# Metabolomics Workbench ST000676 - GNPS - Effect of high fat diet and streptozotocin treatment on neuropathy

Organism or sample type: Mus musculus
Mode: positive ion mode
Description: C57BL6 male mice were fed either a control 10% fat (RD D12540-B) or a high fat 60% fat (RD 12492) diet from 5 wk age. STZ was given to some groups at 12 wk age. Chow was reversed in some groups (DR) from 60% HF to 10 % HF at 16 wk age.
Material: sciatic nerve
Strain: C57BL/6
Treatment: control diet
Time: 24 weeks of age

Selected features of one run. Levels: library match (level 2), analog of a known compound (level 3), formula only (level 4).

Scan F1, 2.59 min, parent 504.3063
DOMINANT, over 25%: 461.259; 504.306 [precursor]
INTERMEDIATE, 5 to 25%: 341.305 [C21H41O3+ (C2H7NNaO4P lost)]; 443.255 [C21H41NaO6P+ (C2H7NO lost)]
MINOR, up to 5%: 195.010; 378.093; 381.297 [C21H42NaO4+ (C2H6NO3P lost)]; 434.150; 487.289; 502.742
LPE 18:0, C23H48NO7P, [M+Na]+ (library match).

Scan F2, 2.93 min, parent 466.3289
DOMINANT, over 25%: 294.316 [C20H40N+ (C3H9O6P lost)]; 312.326 [C20H42NO+ (C3H7O5P lost)]; 448.319 [C23H47NO5P+ (H2O lost)]; 466.329 [precursor]
INTERMEDIATE, 5 to 25%: 392.292 [C20H43NO4P+ (C3H6O2 lost)]
MINOR, up to 5%: 155.009 [C3H8O5P+]; 423.287 [C21H44O6P+ (C2H5N lost)]
Ion C23H49NO6P+, likely [M+H]+ of C23H48NO6P; structure open. Class: Glycerophospholipids. Confidence 0.98.

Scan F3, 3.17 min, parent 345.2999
DOMINANT, over 25%: 327.288 [C20H39O3+ (H2O lost)]; 345.297 [precursor]
INTERMEDIATE, 5 to 25%: 253.251 [C17H33O+ (C3H8O3 lost)]; 271.262 [C17H35O2+ (C3H6O2 lost)]; 328.078
MINOR, up to 5%: 57.072; 71.086; 81.070; 83.085; 85.103; 95.086 [C7H11+]; 109.100; 123.116; 235.245; 285.167
Composition C20H41O4+; not identified further. Confidence 1.00.

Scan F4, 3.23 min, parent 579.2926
DOMINANT, over 25%: 301.140 [C16H22NaO4+]; 579.292 [precursor]
Composition C32H44NaO8+; not identified further. Confidence 0.92.

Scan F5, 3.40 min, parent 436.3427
DOMINANT, over 25%: 149.023 [C8H5O3+]; 391.284 [C24H39O4+ (C2H7N lost)]; 436.341 [precursor]
INTERMEDIATE, 5 to 25%: 167.035; 279.157 [C16H23O4+ (C10H23N lost)]
MINOR, up to 5%: 71.086; 113.133 [C8H17+]; 261.146; 377.107; 377.128; 401.349; 419.359
Ion C26H46NO4+, likely [M+NH4]+ of C26H42O4; structure open. Confidence 0.94.

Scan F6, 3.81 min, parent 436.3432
DOMINANT, over 25%: 149.023 [C8H5O3+]; 391.283 [C24H39O4+ (C2H7N lost)]; 436.341 [precursor]
INTERMEDIATE, 5 to 25%: 167.034 [C8H7O4+]; 279.156
MINOR, up to 5%: 71.087; 113.132; 261.148; 377.124
Ion C26H46NO4+, likely [M+NH4]+ of C26H42O4; structure open. Confidence 0.94.

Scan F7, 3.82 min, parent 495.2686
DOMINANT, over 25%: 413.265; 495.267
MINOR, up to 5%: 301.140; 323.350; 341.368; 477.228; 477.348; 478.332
No confident match or formula.

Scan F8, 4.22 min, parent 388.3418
DOMINANT, over 25%: 129.054 [C6H9O3+]; 371.315 [C22H43O4+ (NH3 lost)]
INTERMEDIATE, 5 to 25%: 101.060 [C5H9O2+]; 111.043 [C6H7O2+]; 147.065 [C6H11O4+]; 241.179; 259.189 [C14H27O4+ (C8H19N lost)]; 388.343 [precursor]
MINOR, up to 5%: 71.087
Composition C22H46NO4+; not identified further. Confidence 1.00.

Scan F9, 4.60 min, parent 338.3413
DOMINANT, over 25%: 338.341 [precursor]
INTERMEDIATE, 5 to 25%: 303.304 [C22H39+ (H2O + NH3 lost)]; 321.314 [C22H41O+ (NH3 lost)]
MINOR, up to 5%: 55.057; 57.073; 69.071; 81.070 [C6H9+]; 83.086 [C6H11+]; 95.086 [C7H11+]; 97.102 [C7H13+]; 109.101 [C8H13+]; 111.117 [C8H15+]; 114.092 [C6H12NO+]; 121.100 [C9H13+]; 125.096 [C8H13O+]; 135.116 [C10H15+]; 149.132 [C11H17+ (C11H27NO lost)]; 163.147 [C12H19+ (C10H25NO lost)]
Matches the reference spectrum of FA 22:1 amide: C22H43NO, ion [M+H]+.

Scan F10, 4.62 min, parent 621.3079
DOMINANT, over 25%: 509.185 [C25H35O7P2+ (C8H16 lost)]; 565.247 [C29H43O7P2+ (C4H8 lost)]; 621.310 [precursor]
INTERMEDIATE, 5 to 25%: 223.051 [C11H12O3P+]; 271.205 [C19H27O+]; 279.114; 335.177; 453.121 [C21H27O7P2+ (C12H24 lost)]
MINOR, up to 5%: 213.162; 215.143 [C15H19O+]; 241.062; 241.196; 243.173; 297.125; 377.092; 397.058 [C17H19O7P2+]; 433.155 [C19H31O7P2+ (C14H20 lost)]; 619.330
Ion C33H51O7P2+, likely [M+H]+ of C33H50O7P2; structure open. Confidence 0.94.
Chance of each structure for C33H50O7P2 [M+H]+: 0.30 CC(C)(C)c1ccc(OP2OCC3(CO2)COP(=O)(Oc2ccc(C(C)(C)C)cc2C(C)(C)C)OC3)c(C(C)(C)C)c1 | 0.04 CC(C)(C)c1ccc(OP2(=O)OCC3(CO2)COP(=O)(c2ccc(C(C)(C)C)cc2C(C)(C)C)OC3)c(C(C)(C)C)c1 (in silico) | 0.66 something else

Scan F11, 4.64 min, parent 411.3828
DOMINANT, over 25%: 109.101 [C8H13+]; 411.382 [precursor]
INTERMEDIATE, 5 to 25%: 127.112 [C8H15O+]; 393.368
MINOR, up to 5%: 67.055 [C5H7+]; 69.070; 88.112; 107.086; 229.181; 267.270 [C18H35O+ (C8H16O2 lost)]; 329.234; 337.343; 351.246; 394.304; 394.393
Composition C26H51O3+; not identified further. Confidence 1.00.

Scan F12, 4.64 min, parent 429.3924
DOMINANT, over 25%: 109.101 [C8H13+]; 393.370 [C26H49O2+ (2 H2O lost)]; 411.381 [C26H51O3+ (H2O lost)]; 429.386
INTERMEDIATE, 5 to 25%: 127.112 [C8H15O+]; 383.328
MINOR, up to 5%: 67.055; 81.070; 145.100; 181.000; 267.264; 412.396
Ion C26H53O4+, likely [M+H]+ of C26H52O4; structure open. Confidence 0.99.

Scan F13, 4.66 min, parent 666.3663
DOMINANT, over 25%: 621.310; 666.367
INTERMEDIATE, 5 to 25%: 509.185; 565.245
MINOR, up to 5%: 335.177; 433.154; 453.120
No confident match or formula.

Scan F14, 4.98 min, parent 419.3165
DOMINANT, over 25%: 149.023 [C8H5O3+]; 419.315 [precursor]
INTERMEDIATE, 5 to 25%: 71.087; 85.102 [C6H13+]; 127.149 [C9H19+]; 275.165 [C17H23O3+ (C9H20O lost)]; 293.174 [C17H25O4+ (C9H18 lost)]
MINOR, up to 5%: 57.073; 121.029; 167.034
Composition C26H43O4+; not identified further. Confidence 0.99.

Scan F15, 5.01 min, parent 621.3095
DOMINANT, over 25%: 621.310 [precursor]
INTERMEDIATE, 5 to 25%: 453.123 [C21H27O7P2+ (C12H24 lost)]; 509.185 [C25H35O7P2+ (C8H16 lost)]; 565.247 [C29H43O7P2+ (C4H8 lost)]
MINOR, up to 5%: 215.143 [C15H19O+]; 223.052 [C11H12O3P+]; 271.204 [C19H27O+]; 279.115; 297.126; 335.178; 377.095; 397.064; 433.156 [C19H31O7P2+ (C14H20 lost)]
Ion C33H51O7P2+, likely [M+H]+ of C33H50O7P2; structure open. Confidence 0.93.
Chance of each structure for C33H50O7P2 [M+H]+: 0.30 CC(C)(C)c1ccc(OP2OCC3(CO2)COP(=O)(Oc2ccc(C(C)(C)C)cc2C(C)(C)C)OC3)c(C(C)(C)C)c1 | 0.04 CC(C)(C)c1ccc(OP2(=O)OCC3(CO2)COP(=O)(c2ccc(C(C)(C)C)cc2C(C)(C)C)OC3)c(C(C)(C)C)c1 (in silico) | 0.66 something else

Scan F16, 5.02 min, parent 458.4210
DOMINANT, over 25%: 458.420 [precursor]
INTERMEDIATE, 5 to 25%: 174.148 [C9H20NO2+]; 325.312 [C21H41O2+ (C6H15NO2 lost)]
MINOR, up to 5%: 98.098; 116.108; 156.138 [C9H18NO+]; 440.399; 440.424
Ion C27H56NO4+, likely [M+H]+ of C27H55NO4; structure open. Class: Fatty Acyls. Confidence 0.94.
Chance of each structure for C27H55NO4 [M+H]+: 0.10 CCCCCCCCCCCCCCCCCC(=O)OC(C)CN(CC(C)O)CC(C)O (in silico) | 0.90 something else

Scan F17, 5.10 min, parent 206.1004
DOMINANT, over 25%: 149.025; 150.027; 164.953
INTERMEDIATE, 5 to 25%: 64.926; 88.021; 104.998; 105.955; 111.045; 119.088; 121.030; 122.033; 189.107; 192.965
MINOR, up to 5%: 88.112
No confident match or formula.

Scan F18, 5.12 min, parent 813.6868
DOMINANT, over 25%: 813.684 [precursor]
INTERMEDIATE, 5 to 25%: 184.072 [C5H15NO4P+]
MINOR, up to 5%: 413.273; 606.551; 624.490; 624.510; 627.530; 628.536; 628.564; 715.679; 795.680; 810.996
Lipid: SM 42:2;O2 (C47H93N2O6P, [M+H]+).

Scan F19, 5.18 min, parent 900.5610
DOMINANT, over 25%: 623.500; 900.564 [precursor]
INTERMEDIATE, 5 to 25%: 883.536 [C47H80O13P+ (NH3 lost)]
MINOR, up to 5%: 601.512
Fragments are those of a phosphatidylinositol. Mass fits PI 38:6, C47H79O13P, as [M+NH4]+.

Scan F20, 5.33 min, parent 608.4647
DOMINANT, over 25%: 608.464 [precursor]
INTERMEDIATE, 5 to 25%: 184.073 [C5H15NO4P+]; 590.455 [C32H65NO6P+ (H2O lost)]
MINOR, up to 5%: 104.107 [C5H14NO+]; 125.000; 258.110; 425.399 [C27H53O3+ (C5H14NO4P lost)]; 531.382; 606.527
lysophosphatidylcholine; LPC 24:0; C32H66NO7P; [M+H]+. Branching and the place of the chain on the backbone are not determined.

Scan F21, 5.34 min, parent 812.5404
DOMINANT, over 25%: 623.499; 812.542 [precursor]
INTERMEDIATE, 5 to 25%: 627.530; 795.518 [C44H76O10P+ (NH3 lost)]
MINOR, up to 5%: 184.072; 629.544
[M+NH4]+ of PG 38:6, C44H75O10P (rule-based lipid annotation).

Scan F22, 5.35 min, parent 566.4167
DOMINANT, over 25%: 425.396 [C27H53O3+ (C2H8NO4P lost)]; 566.416 [precursor]
INTERMEDIATE, 5 to 25%: 548.408 [C29H59NO6P+ (H2O lost)]
MINOR, up to 5%: 155.006; 394.400; 394.422; 505.362 [C27H54O6P+ (C2H7NO lost)]; 530.476
LPE 24:0, C29H60NO7P, [M+H]+; lysophosphatidylethanolamine by its class-specific fragments.

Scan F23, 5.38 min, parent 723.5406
DOMINANT, over 25%: 664.468 [C36H68NNaO6P+ (C3H9N lost)]; 723.540 [precursor]
INTERMEDIATE, 5 to 25%: 540.475
MINOR, up to 5%: 721.236
Ion C39H77N2NaO6P+, likely [M+Na]+ of C39H77N2O6P; structure open. Confidence 0.97.

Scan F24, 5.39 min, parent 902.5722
DOMINANT, over 25%: 625.516; 902.578 [precursor]
INTERMEDIATE, 5 to 25%: 885.549 [C47H82O13P+ (NH3 lost)]
MINOR, up to 5%: 339.288; 603.535
PI 38:5, C47H81O13P, [M+NH4]+; phosphatidylinositol by its class-specific fragments.

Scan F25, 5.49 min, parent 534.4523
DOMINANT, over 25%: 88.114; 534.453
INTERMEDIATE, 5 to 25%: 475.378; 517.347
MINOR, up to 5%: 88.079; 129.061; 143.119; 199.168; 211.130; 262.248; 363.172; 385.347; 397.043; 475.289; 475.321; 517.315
No confident match or formula.

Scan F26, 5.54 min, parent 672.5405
DOMINANT, over 25%: 264.268 [C18H34N+]; 492.476 [C32H62NO2+ (C6H12O6 lost)]; 654.532 [C38H72NO7+ (H2O lost)]; 672.539 [precursor]
INTERMEDIATE, 5 to 25%: 252.264; 474.466 [C32H60NO+ (C6H14O7 lost)]; 476.484 [C32H62NO+ (C6H12O7 lost)]; 510.495; 655.446
MINOR, up to 5%: 282.283; 462.479
Fragments are those of a hexosylceramide. Mass fits HexCer 18:1;O2/14:0, C38H73NO8, as [M+H]+.

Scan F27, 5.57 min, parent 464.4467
DOMINANT, over 25%: 74.098; 264.271; 429.369; 447.340; 464.443 [precursor]
INTERMEDIATE, 5 to 25%: 71.087 [C5H11+]; 141.164 [C10H21+]; 149.024; 252.264; 282.283; 289.178; 419.321; 429.404; 435.335; 446.425; 447.109
MINOR, up to 5%: 343.010; 417.325
Cer 18:1;O2/12:0, C30H59NO3, [M+H-H2O]+; ceramide by its class-specific fragments.

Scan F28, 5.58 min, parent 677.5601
DOMINANT, over 25%: 184.072 [C5H15NO4P+]; 677.555 [precursor]
MINOR, up to 5%: 59.062; 282.276; 283.278; 617.208; 659.623
[M+H]+ of SM 32:0;O2, C37H77N2O6P (rule-based lipid annotation).

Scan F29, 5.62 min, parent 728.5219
DOMINANT, over 25%: 728.525 [precursor]
INTERMEDIATE, 5 to 25%: 184.073 [C5H15NO4P+]; 710.592
MINOR, up to 5%: 219.174 [C15H23O+]; 264.268 [C18H34N+]; 339.291; 530.537; 545.446; 548.538 [C36H70NO2+ (C4H5O6P lost)]; 566.552 [C36H72NO3+ (C4H3O5P lost)]; 599.502 [C39H67O4+ (CH8NO4P lost)]; 669.441
[M+H]+ of PC 32:3, C40H74NO8P (rule-based lipid annotation).
